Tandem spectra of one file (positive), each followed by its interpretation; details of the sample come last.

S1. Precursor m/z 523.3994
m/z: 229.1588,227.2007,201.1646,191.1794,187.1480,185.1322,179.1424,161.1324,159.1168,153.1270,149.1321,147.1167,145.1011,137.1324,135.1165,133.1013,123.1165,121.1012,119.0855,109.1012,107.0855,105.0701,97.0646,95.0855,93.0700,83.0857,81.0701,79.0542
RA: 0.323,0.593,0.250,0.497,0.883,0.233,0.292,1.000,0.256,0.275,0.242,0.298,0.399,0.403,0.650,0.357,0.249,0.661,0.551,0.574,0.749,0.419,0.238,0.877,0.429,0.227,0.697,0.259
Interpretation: Ion C31H55O6+, likely [M+H]+ of C31H54O6; structure open. tR 11.2 min.
Peaks: 79.0542 C6H7+ | 81.0701 C6H9+ | 83.0857 C6H11+ | 93.0700 C7H9+ | 95.0855 C7H11+ | 97.0646 C6H9O+ | 105.0701 C8H9+ | 107.0855 C8H11+ | 109.1012 C8H13+ | 119.0855 C9H11+ | 121.1012 C9H13+ | 123.1165 C9H15+ | 133.1013 C10H13+ | 135.1165 C10H15+ | 137.1324 C10H17+ | 145.1011 C11H13+ | 147.1167 C11H15+ | 149.1321 C11H17+ | 153.1270 C10H17O+ | 159.1168 C12H15+ | 161.1324 C12H17+ | 179.1424 C12H19O+ | 185.1322 C14H17+ | 187.1480 C14H19+ | 191.1794 C14H23+ | 201.1646 C15H21+ | 227.2007 C14H27O2+ | 229.1588 C16H21O+

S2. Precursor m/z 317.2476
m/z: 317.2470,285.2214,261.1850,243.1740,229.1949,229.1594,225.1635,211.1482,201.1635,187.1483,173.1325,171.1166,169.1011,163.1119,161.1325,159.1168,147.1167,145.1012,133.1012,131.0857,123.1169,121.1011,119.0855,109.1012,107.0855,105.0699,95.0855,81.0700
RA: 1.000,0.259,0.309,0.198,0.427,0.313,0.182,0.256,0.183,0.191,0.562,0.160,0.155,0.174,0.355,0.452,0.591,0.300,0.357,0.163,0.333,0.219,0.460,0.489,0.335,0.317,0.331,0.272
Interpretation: The ion is C21H33O2+. tR 11.2 min.
Peaks: 81.0700 C6H9+ | 95.0855 C7H11+ | 105.0699 C8H9+ | 107.0855 C8H11+ | 109.1012 C8H13+ | 119.0855 C9H11+ | 121.1011 C9H13+ | 123.1169 C9H15+ | 131.0857 C10H11+ | 133.1012 C10H13+ | 145.1012 C11H13+ | 147.1167 C11H15+ | 159.1168 C12H15+ | 161.1325 C12H17+ | 163.1119 C11H15O+ | 169.1011 C13H13+ | 171.1166 C13H15+ | 173.1325 C13H17+ | 187.1483 C14H19+ | 201.1635 C15H21+ | 229.1594 C16H21O+ loss of C5H12O | 229.1949 C17H25+ loss of C4H8O2 | 243.1740 C17H23O+ loss of C4H10O | 261.1850 C17H25O2+ loss of C4H8 | 285.2214 C20H29O+ loss of CH4O | 317.2470 C21H33O2+ precursor

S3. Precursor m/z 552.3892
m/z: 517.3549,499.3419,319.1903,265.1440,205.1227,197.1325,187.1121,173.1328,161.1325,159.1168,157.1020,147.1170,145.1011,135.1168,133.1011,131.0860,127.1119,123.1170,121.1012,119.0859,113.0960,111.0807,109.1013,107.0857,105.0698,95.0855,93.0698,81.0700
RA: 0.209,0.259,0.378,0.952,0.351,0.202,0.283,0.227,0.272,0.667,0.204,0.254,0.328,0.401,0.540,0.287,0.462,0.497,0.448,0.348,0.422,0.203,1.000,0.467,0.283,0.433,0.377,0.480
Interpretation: Ion C31H54NO7+, likely [M+NH4]+ of C31H50O7; structure open. tR 11.2 min.
Peaks: 81.0700 C6H9+ | 93.0698 C7H9+ | 95.0855 C7H11+ | 105.0698 C8H9+ | 107.0857 C8H11+ | 109.1013 C8H13+ | 111.0807 C7H11O+ | 113.0960 C7H13O+ | 119.0859 C9H11+ | 121.1012 C9H13+ | 123.1170 C9H15+ | 127.1119 C8H15O+ | 131.0860 C10H11+ | 133.1011 C10H13+ | 135.1168 C10H15+ | 145.1011 C11H13+ | 147.1170 C11H15+ | 157.1020 C12H13+ | 159.1168 C12H15+ | 161.1325 C12H17+ | 173.1328 C13H17+ | 187.1121 C13H15O+ | 197.1325 C15H17+ | 205.1227 C13H17O2+ | 265.1440 C15H21O4+ | 319.1903 C19H27O4+ | 499.3419 C31H47O5+ loss of 2 H2O + NH3

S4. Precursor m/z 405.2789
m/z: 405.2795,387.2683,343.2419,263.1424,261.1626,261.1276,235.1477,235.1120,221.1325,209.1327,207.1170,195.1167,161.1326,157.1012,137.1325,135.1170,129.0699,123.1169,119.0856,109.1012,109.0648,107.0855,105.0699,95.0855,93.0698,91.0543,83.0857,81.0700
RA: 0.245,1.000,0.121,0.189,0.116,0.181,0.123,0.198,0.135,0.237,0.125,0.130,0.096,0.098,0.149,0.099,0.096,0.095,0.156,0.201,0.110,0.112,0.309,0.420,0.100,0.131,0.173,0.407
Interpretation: The ion is C28H37O2+. tR 11.2 min.
Peaks: 81.0700 C6H9+ | 83.0857 C6H11+ | 91.0543 C7H7+ | 93.0698 C7H9+ | 95.0855 C7H11+ | 105.0699 C8H9+ | 107.0855 C8H11+ | 109.0648 C7H9O+ | 109.1012 C8H13+ | 119.0856 C9H11+ | 123.1169 C9H15+ | 129.0699 C10H9+ | 135.1170 C10H15+ | 137.1325 C10H17+ | 157.1012 C12H13+ | 161.1326 C12H17+ | 195.1167 C15H15+ | 207.1170 C16H15+ | 209.1327 C16H17+ | 221.1325 C17H17+ | 235.1120 C17H15O+ | 235.1477 C18H19+ | 261.1276 C19H17O+ | 263.1424 C19H19O+ | 343.2419 C26H31+ loss of C2H6O2 | 387.2683 C28H35O+ loss of H2O | 405.2795 C28H37O2+ precursor

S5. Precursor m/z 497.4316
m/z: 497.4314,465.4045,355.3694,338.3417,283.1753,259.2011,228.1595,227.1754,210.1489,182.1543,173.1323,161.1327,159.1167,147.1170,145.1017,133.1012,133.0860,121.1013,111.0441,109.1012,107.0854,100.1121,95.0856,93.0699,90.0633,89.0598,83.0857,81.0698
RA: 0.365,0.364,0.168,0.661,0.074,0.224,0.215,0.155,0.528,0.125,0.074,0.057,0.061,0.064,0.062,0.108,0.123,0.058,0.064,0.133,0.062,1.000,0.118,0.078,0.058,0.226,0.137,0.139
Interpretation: Ion C29H57N2O4+, likely [M+H]+ of C29H56N2O4; structure open. Class: Fatty Acyls. tR 11.3 min.
Peaks: 81.0698 C6H9+ | 83.0857 C6H11+ | 93.0699 C7H9+ | 95.0856 C7H11+ | 100.1121 C6H14N+ | 107.0854 C8H11+ | 109.1012 C8H13+ | 111.0441 C6H7O2+ | 121.1013 C9H13+ | 133.1012 C10H13+ | 145.1017 C11H13+ | 147.1170 C11H15+ | 159.1167 C12H15+ | 161.1327 C12H17+ | 173.1323 C13H17+ | 182.1543 C11H20NO+ | 210.1489 C12H20NO2+ | 227.1754 C12H23N2O2+ | 228.1595 C12H22NO3+ | 259.2011 C13H27N2O3+ | 338.3417 C22H44NO+ | 355.3694 C22H47N2O+ | 465.4045 C28H53N2O3+ loss of CH4O | 497.4314 C29H57N2O4+ precursor

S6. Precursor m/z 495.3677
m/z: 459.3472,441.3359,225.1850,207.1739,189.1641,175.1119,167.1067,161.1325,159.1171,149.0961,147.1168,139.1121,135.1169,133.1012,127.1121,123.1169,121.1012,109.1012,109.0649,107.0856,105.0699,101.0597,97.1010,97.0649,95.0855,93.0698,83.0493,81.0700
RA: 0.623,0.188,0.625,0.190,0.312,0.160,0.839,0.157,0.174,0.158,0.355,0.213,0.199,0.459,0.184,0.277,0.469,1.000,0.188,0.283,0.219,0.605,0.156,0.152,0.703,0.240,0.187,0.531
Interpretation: Ion C29H51O6+, likely [M+H]+ of C29H50O6; structure open. tR 11.4 min.
Peaks: 81.0700 C6H9+ | 83.0493 C5H7O+ | 93.0698 C7H9+ | 95.0855 C7H11+ | 97.0649 C6H9O+ | 97.1010 C7H13+ | 101.0597 C5H9O2+ | 105.0699 C8H9+ | 107.0856 C8H11+ | 109.0649 C7H9O+ | 109.1012 C8H13+ | 121.1012 C9H13+ | 123.1169 C9H15+ | 127.1121 C8H15O+ | 133.1012 C10H13+ | 135.1169 C10H15+ | 139.1121 C9H15O+ | 147.1168 C11H15+ | 149.0961 C10H13O+ | 159.1171 C12H15+ | 161.1325 C12H17+ | 167.1067 C10H15O2+ | 175.1119 C12H15O+ | 189.1641 C14H21+ | 207.1739 C14H23O+ | 225.1850 C14H25O2+ | 441.3359 C29H45O3+ loss of 3 H2O | 459.3472 C29H47O4+ loss of 2 H2O

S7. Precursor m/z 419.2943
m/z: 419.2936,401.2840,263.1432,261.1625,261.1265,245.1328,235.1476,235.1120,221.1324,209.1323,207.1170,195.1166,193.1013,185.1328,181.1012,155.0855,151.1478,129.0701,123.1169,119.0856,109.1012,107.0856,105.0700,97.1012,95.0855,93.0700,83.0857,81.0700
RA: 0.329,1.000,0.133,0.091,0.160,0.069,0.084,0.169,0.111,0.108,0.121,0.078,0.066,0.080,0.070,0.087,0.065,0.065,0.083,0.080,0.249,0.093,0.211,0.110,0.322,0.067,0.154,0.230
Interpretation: The ion is C29H39O2+. tR 11.4 min.
Peaks: 81.0700 C6H9+ | 83.0857 C6H11+ | 93.0700 C7H9+ | 95.0855 C7H11+ | 97.1012 C7H13+ | 105.0700 C8H9+ | 107.0856 C8H11+ | 109.1012 C8H13+ | 119.0856 C9H11+ | 123.1169 C9H15+ | 129.0701 C10H9+ | 151.1478 C11H19+ | 155.0855 C12H11+ | 181.1012 C14H13+ | 185.1328 C14H17+ | 193.1013 C15H13+ | 195.1166 C15H15+ | 207.1170 C16H15+ | 209.1323 C16H17+ | 221.1324 C17H17+ | 235.1120 C17H15O+ | 235.1476 C18H19+ | 245.1328 C19H17+ | 261.1265 C19H17O+ | 263.1432 C19H19O+ | 401.2840 C29H37O+ loss of H2O | 419.2936 C29H39O2+ precursor

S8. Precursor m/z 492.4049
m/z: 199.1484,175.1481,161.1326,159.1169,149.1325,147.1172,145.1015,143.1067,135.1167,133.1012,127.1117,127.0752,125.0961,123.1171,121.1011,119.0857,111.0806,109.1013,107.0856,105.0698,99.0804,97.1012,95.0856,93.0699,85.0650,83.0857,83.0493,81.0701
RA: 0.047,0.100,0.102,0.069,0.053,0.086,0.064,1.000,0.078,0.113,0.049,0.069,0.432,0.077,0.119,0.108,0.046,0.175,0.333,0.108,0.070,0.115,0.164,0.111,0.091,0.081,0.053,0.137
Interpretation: Ion C30H54NO4+, likely [M+NH4]+ of C30H50O4; structure open. tR 11.5 min.
Peaks: 81.0701 C6H9+ | 83.0493 C5H7O+ | 83.0857 C6H11+ | 85.0650 C5H9O+ | 93.0699 C7H9+ | 95.0856 C7H11+ | 97.1012 C7H13+ | 99.0804 C6H11O+ | 105.0698 C8H9+ | 107.0856 C8H11+ | 109.1013 C8H13+ | 111.0806 C7H11O+ | 119.0857 C9H11+ | 121.1011 C9H13+ | 123.1171 C9H15+ | 125.0961 C8H13O+ | 127.0752 C7H11O2+ | 127.1117 C8H15O+ | 133.1012 C10H13+ | 135.1167 C10H15+ | 143.1067 C8H15O2+ | 145.1015 C11H13+ | 147.1172 C11H15+ | 149.1325 C11H17+ | 159.1169 C12H15+ | 161.1326 C12H17+ | 175.1481 C13H19+ | 199.1484 C15H19+

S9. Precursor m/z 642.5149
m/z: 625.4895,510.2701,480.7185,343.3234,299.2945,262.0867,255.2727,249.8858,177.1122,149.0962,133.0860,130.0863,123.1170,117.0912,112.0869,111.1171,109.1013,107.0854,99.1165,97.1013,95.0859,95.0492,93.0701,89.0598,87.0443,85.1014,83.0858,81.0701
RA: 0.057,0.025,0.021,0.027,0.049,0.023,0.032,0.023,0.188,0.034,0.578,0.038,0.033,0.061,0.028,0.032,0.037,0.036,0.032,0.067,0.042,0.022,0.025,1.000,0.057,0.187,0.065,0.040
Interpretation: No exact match. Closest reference: Polidocanol, CCCCCCCCCCCCOCCOCCOCCOCCOCCOCCOCCOCCOCCO ([M+NH4]+ 600.4681), shifted by +42.0470 (+C3H6). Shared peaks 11, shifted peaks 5. Formula C33H68O10, [M+NH4]+. The formula is firmer than the structure. tR 11.6 min.
Peaks: 83.0858 C6H11+ | 85.1014 C6H13+ | 87.0443 C4H7O2+ | 89.0598 C4H9O2+ | 97.1013 C7H13+ | 99.1165 C7H15+ | 111.1171 C8H15+ | 117.0912 C6H13O2+ | 133.0860 C6H13O3+ | 177.1122 C8H17O4+ | 299.2945 C19H39O2+ | 625.4895 C33H69O10+ loss of NH3

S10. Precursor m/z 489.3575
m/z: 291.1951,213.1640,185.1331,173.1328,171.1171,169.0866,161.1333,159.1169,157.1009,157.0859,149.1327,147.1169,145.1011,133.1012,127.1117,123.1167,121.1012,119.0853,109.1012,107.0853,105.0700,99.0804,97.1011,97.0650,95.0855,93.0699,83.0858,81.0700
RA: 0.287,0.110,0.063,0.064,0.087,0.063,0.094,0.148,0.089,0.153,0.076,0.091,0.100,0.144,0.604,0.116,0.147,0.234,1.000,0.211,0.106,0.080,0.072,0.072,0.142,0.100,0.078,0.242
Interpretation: The ion is C30H49O5+. tR 11.6 min.
Peaks: 81.0700 C6H9+ | 83.0858 C6H11+ | 93.0699 C7H9+ | 95.0855 C7H11+ | 97.0650 C6H9O+ | 97.1011 C7H13+ | 99.0804 C6H11O+ | 105.0700 C8H9+ | 107.0853 C8H11+ | 109.1012 C8H13+ | 119.0853 C9H11+ | 121.1012 C9H13+ | 123.1167 C9H15+ | 127.1117 C8H15O+ | 133.1012 C10H13+ | 145.1011 C11H13+ | 147.1169 C11H15+ | 149.1327 C11H17+ | 157.0859 C8H13O3+ | 157.1009 C12H13+ | 159.1169 C12H15+ | 161.1333 C12H17+ | 169.0866 C9H13O3+ | 171.1171 C13H15+ | 173.1328 C13H17+ | 185.1331 C14H17+ | 213.1640 C16H21+ | 291.1951 C18H27O3+

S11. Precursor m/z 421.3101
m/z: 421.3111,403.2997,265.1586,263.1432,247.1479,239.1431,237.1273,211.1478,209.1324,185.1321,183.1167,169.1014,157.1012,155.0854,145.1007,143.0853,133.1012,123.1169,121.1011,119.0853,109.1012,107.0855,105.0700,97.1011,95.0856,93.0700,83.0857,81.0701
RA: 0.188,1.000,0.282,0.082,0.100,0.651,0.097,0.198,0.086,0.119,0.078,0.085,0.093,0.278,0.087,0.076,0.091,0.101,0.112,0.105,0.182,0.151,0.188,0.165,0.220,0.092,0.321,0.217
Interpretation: The ion is C29H41O2+. tR 11.6 min.
Peaks: 81.0701 C6H9+ | 83.0857 C6H11+ | 93.0700 C7H9+ | 95.0856 C7H11+ | 97.1011 C7H13+ | 105.0700 C8H9+ | 107.0855 C8H11+ | 109.1012 C8H13+ | 119.0853 C9H11+ | 121.1011 C9H13+ | 123.1169 C9H15+ | 133.1012 C10H13+ | 143.0853 C11H11+ | 145.1007 C11H13+ | 155.0854 C12H11+ | 157.1012 C12H13+ | 169.1014 C13H13+ | 183.1167 C14H15+ | 185.1321 C14H17+ | 209.1324 C16H17+ | 211.1478 C16H19+ | 237.1273 C17H17O+ | 239.1431 C17H19O+ | 247.1479 C19H19+ | 263.1432 C19H19O+ | 265.1586 C19H21O+ | 403.2997 C29H39O+ loss of H2O | 421.3111 C29H41O2+ precursor

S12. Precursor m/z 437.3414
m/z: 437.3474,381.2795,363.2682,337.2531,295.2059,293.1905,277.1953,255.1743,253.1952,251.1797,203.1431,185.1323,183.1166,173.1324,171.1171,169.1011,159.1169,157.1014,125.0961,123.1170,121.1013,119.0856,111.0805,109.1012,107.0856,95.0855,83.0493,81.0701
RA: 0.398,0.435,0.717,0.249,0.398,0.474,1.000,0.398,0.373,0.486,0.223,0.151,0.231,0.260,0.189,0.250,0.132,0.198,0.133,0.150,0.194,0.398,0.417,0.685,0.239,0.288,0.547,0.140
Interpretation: The ion is C30H45O2+. tR 11.6 min.
Peaks: 81.0701 C6H9+ | 83.0493 C5H7O+ | 95.0855 C7H11+ | 107.0856 C8H11+ | 109.1012 C8H13+ | 111.0805 C7H11O+ | 119.0856 C9H11+ | 121.1013 C9H13+ | 123.1170 C9H15+ | 125.0961 C8H13O+ | 157.1014 C12H13+ | 159.1169 C12H15+ | 169.1011 C13H13+ | 171.1171 C13H15+ | 173.1324 C13H17+ | 183.1166 C14H15+ | 185.1323 C14H17+ | 203.1431 C14H19O+ | 251.1797 C19H23+ | 253.1952 C19H25+ | 255.1743 C18H23O+ | 277.1953 C21H25+ | 293.1905 C21H25O+ | 295.2059 C21H27O+ | 337.2531 C24H33O+ | 363.2682 C26H35O+ loss of C4H10O | 381.2795 C26H37O2+ loss of C4H8

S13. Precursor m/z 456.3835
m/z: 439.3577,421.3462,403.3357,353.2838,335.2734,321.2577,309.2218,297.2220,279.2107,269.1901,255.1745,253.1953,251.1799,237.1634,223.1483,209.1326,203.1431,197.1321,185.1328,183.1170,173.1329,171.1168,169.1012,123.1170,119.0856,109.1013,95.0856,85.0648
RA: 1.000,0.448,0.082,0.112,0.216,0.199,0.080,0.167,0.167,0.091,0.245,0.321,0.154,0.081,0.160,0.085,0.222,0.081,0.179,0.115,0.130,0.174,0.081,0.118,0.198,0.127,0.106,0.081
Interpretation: Ion formula probably C30H50NO2+. tR 11.7 min.
Peaks: 85.0648 C5H9O+ | 95.0856 C7H11+ | 109.1013 C8H13+ | 119.0856 C9H11+ | 123.1170 C9H15+ | 169.1012 C13H13+ | 171.1168 C13H15+ | 173.1329 C13H17+ | 183.1170 C14H15+ | 185.1328 C14H17+ | 197.1321 C15H17+ | 203.1431 C14H19O+ | 209.1326 C16H17+ | 223.1483 C17H19+ | 237.1634 C18H21+ | 253.1953 C19H25+ | 255.1745 C18H23O+ | 269.1901 C19H25O+ | 297.2220 C21H29O+ | 353.2838 C25H37O+ | 403.3357 C30H43+ loss of 2 H2O + NH3 | 421.3462 C30H45O+ loss of H2O + NH3 | 439.3577 C30H47O2+ loss of NH3

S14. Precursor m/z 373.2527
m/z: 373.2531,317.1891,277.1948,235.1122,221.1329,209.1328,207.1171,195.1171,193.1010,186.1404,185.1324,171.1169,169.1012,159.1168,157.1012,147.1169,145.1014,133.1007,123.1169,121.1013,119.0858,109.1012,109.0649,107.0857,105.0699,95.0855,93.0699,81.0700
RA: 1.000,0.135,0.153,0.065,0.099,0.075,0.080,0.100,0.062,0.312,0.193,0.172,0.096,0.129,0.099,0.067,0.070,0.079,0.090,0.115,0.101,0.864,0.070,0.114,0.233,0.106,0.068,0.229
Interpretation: Formula only (level 4): ion C27H33O+; adduct uncertain. tR 11.7 min.
Peaks: 81.0700 C6H9+ | 93.0699 C7H9+ | 95.0855 C7H11+ | 105.0699 C8H9+ | 107.0857 C8H11+ | 109.0649 C7H9O+ | 109.1012 C8H13+ | 119.0858 C9H11+ | 121.1013 C9H13+ | 123.1169 C9H15+ | 133.1007 C10H13+ | 145.1014 C11H13+ | 147.1169 C11H15+ | 157.1012 C12H13+ | 159.1168 C12H15+ | 169.1012 C13H13+ | 171.1169 C13H15+ | 185.1324 C14H17+ | 186.1404 C14H18+• | 193.1010 C15H13+ | 195.1171 C15H15+ | 207.1171 C16H15+ | 209.1328 C16H17+ | 221.1329 C17H17+ | 235.1122 C17H15O+ | 277.1948 C21H25+ loss of C6H8O | 317.1891 C23H25O+ loss of C4H8 | 373.2531 C27H33O+ precursor

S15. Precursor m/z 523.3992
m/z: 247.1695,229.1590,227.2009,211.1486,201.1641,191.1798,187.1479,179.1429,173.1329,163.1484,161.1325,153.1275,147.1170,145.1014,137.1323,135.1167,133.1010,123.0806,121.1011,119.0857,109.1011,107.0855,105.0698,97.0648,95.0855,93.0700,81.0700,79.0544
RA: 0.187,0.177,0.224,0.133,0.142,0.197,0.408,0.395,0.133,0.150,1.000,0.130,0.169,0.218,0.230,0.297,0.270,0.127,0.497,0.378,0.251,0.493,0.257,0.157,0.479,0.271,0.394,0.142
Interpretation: Ion formula probably C31H55O6+. tR 11.8 min.
Peaks: 79.0544 C6H7+ | 81.0700 C6H9+ | 93.0700 C7H9+ | 95.0855 C7H11+ | 97.0648 C6H9O+ | 105.0698 C8H9+ | 107.0855 C8H11+ | 109.1011 C8H13+ | 119.0857 C9H11+ | 121.1011 C9H13+ | 123.0806 C8H11O+ | 133.1010 C10H13+ | 135.1167 C10H15+ | 137.1323 C10H17+ | 145.1014 C11H13+ | 147.1170 C11H15+ | 153.1275 C10H17O+ | 161.1325 C12H17+ | 163.1484 C12H19+ | 173.1329 C13H17+ | 179.1429 C12H19O+ | 187.1479 C14H19+ | 191.1798 C14H23+ | 201.1641 C15H21+ | 211.1486 C16H19+ | 227.2009 C14H27O2+ | 229.1590 C16H21O+ | 247.1695 C16H23O2+

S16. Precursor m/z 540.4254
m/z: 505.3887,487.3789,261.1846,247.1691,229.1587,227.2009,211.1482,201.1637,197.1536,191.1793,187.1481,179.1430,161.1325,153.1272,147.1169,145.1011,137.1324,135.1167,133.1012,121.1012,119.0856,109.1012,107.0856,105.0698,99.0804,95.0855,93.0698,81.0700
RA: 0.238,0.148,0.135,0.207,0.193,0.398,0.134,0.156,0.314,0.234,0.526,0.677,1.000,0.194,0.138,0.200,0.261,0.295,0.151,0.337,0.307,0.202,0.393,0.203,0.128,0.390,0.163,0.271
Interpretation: Ion C31H58NO6+, likely [M+NH4]+ of C31H54O6; structure open. tR 11.8 min.
Peaks: 81.0700 C6H9+ | 93.0698 C7H9+ | 95.0855 C7H11+ | 99.0804 C6H11O+ | 105.0698 C8H9+ | 107.0856 C8H11+ | 109.1012 C8H13+ | 119.0856 C9H11+ | 121.1012 C9H13+ | 133.1012 C10H13+ | 135.1167 C10H15+ | 137.1324 C10H17+ | 145.1011 C11H13+ | 147.1169 C11H15+ | 153.1272 C10H17O+ | 161.1325 C12H17+ | 179.1430 C12H19O+ | 187.1481 C14H19+ | 191.1793 C14H23+ | 197.1536 C12H21O2+ | 201.1637 C15H21+ | 211.1482 C16H19+ | 227.2009 C14H27O2+ | 229.1587 C16H21O+ | 247.1691 C16H23O2+ | 261.1846 C17H25O2+ | 487.3789 C31H51O4+ loss of 2 H2O + NH3 | 505.3887 C31H53O5+ loss of H2O + NH3

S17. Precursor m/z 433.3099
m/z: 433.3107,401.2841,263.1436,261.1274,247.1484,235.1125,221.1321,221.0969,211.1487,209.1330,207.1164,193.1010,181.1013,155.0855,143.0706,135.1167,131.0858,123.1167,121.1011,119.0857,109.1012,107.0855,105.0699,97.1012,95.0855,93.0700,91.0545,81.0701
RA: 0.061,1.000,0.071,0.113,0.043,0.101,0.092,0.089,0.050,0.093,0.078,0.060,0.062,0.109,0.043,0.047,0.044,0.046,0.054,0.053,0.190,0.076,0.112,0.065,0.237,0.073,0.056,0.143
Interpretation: Ion formula probably C30H41O2+. tR 11.9 min.
Peaks: 81.0701 C6H9+ | 91.0545 C7H7+ | 93.0700 C7H9+ | 95.0855 C7H11+ | 97.1012 C7H13+ | 105.0699 C8H9+ | 107.0855 C8H11+ | 109.1012 C8H13+ | 119.0857 C9H11+ | 121.1011 C9H13+ | 123.1167 C9H15+ | 131.0858 C10H11+ | 135.1167 C10H15+ | 155.0855 C12H11+ | 181.1013 C14H13+ | 193.1010 C15H13+ | 207.1164 C16H15+ | 209.1330 C16H17+ | 211.1487 C16H19+ | 221.0969 C16H13O+ | 221.1321 C17H17+ | 235.1125 C17H15O+ | 247.1484 C19H19+ | 261.1274 C19H17O+ | 263.1436 C19H19O+ | 401.2841 C29H37O+ loss of CH4O | 433.3107 C30H41O2+ precursor

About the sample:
Source given for the study: environmental samples
Mass spectrometer: Q Exactive
This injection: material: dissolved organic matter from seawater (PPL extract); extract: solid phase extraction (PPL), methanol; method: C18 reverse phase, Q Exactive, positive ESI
Data set: Lab ETNP 2017 and 2018
